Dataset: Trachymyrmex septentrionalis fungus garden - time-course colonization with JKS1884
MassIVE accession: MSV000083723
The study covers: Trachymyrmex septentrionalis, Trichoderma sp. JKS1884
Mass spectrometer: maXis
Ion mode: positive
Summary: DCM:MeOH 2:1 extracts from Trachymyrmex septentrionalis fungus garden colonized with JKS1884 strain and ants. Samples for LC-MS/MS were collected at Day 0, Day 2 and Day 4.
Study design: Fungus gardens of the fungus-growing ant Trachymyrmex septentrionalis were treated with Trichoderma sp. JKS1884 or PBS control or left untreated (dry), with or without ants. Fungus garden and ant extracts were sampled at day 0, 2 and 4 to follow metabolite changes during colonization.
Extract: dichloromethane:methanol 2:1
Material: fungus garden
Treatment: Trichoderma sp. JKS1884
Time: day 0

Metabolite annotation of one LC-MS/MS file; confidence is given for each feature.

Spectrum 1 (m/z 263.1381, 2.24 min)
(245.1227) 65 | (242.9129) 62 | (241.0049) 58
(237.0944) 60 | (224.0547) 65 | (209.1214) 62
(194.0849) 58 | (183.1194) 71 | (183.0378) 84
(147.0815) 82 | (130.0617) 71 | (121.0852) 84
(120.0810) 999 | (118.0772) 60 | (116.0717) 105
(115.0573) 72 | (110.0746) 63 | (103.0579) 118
C14H19N2O3+; most likely C14H18N2O3 as [M+H]+. No structure assigned. Likely class: Carboxylic acids and derivatives. (p = 0.94)

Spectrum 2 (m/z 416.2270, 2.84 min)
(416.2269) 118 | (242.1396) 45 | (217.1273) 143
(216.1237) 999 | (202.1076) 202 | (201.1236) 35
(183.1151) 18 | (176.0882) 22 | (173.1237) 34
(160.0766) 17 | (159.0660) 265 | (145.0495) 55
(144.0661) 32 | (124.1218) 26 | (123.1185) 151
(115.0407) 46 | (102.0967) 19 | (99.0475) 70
C20H34NO8+; most likely C20H33NO8 as [M+H]+. No structure assigned. (p = 0.97).
Candidates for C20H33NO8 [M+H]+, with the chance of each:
  COC(=O)CCC(=O)OCCN1C(C)(C)CC(OC(=O)CCC(=O)O)CC1(C)C (in silico): 0.17
  something else: 0.83

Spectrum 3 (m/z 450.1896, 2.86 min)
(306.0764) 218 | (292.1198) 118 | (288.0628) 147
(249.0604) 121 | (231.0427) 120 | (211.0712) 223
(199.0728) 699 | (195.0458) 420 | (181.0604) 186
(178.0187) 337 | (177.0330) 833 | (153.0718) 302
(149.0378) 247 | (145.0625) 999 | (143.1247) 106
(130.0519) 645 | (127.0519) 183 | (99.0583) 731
C18H32N3O8S+; most likely C18H31N3O8S as [M+H]+. No structure assigned. Likely class: Carboxylic acids and derivatives. (p = 0.96)
